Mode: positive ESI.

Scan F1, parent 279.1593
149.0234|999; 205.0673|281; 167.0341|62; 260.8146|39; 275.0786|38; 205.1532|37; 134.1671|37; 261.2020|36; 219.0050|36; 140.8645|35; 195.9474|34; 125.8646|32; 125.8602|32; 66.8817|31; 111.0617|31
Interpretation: Ion C16H23O4+, likely [M+H]+ of C16H22O4; structure open. Class: Benzene and substituted derivatives. tR 3.8 min.
Fragment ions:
- 167.0341: C8H7O4+
Ranked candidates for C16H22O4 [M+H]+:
- Dibutyl phthalate, CCCCOC(=O)c1ccccc1C(=O)OCCCC: 0.30
- Diisobutyl phthalate, CC(C)COC(=O)c1ccccc1C(=O)OCC(C)C: 0.10
- di-sec-butyl phthalate, CCC(C)OC(=O)c1ccccc1C(=O)OC(C)CC: 0.04
- MEHP, CCCCC(CC)COC(=O)c1ccccc1C(=O)O: 0.03
- something else: 0.53

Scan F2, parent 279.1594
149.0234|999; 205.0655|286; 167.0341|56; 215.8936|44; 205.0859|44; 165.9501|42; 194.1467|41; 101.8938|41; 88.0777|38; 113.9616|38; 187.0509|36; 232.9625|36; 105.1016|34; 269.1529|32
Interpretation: Ion C16H23O4+, likely [M+H]+ of C16H22O4; structure open. Class: Benzene and substituted derivatives. tR 4.4 min.
Fragment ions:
- 167.0341: C8H7O4+
- 205.0859: C12H13O3+ (C4H10O lost)
Ranked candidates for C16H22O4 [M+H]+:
- Dibutyl phthalate, CCCCOC(=O)c1ccccc1C(=O)OCCCC: 0.30
- Diisobutyl phthalate, CC(C)COC(=O)c1ccccc1C(=O)OCC(C)C: 0.10
- di-sec-butyl phthalate, CCC(C)OC(=O)c1ccccc1C(=O)OC(C)CC: 0.04
- MEHP, CCCCC(CC)COC(=O)c1ccccc1C(=O)O: 0.03
- something else: 0.53

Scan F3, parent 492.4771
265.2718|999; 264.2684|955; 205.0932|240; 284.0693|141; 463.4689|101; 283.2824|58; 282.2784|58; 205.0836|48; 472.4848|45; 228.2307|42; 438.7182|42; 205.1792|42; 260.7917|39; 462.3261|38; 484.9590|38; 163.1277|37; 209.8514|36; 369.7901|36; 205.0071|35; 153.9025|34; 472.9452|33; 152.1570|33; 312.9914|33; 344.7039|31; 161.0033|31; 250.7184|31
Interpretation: Lipid: Cer 18:1;O2/14:0 (C32H63NO3, [M+H-H2O]+). tR 34.3 min.
Fragment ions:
- 264.2684: C18H34N+
- 282.2784: C18H36NO+

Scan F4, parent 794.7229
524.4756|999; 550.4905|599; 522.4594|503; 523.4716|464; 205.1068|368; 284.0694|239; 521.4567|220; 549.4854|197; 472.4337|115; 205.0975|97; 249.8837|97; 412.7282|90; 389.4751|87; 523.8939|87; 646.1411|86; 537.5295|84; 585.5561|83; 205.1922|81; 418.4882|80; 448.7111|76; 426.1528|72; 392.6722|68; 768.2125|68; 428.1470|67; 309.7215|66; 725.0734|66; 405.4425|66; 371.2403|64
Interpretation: triacylglycerol; TG 46:1; C49H92O6; [M+NH4]+. tR 36.2 min.
Fragment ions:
- 205.1068: C9H17O5+
- 521.4567: C33H61O4+
- 523.4716: C33H63O4+

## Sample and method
Sample origin: Chlorella sorokiniana
MS platform: LTQ Orbitrap
This injection: extract: butanol; material: culture
Study: Thesis - Chapter 3: Extraction Solvent
Keywords: Microalgae
MassIVE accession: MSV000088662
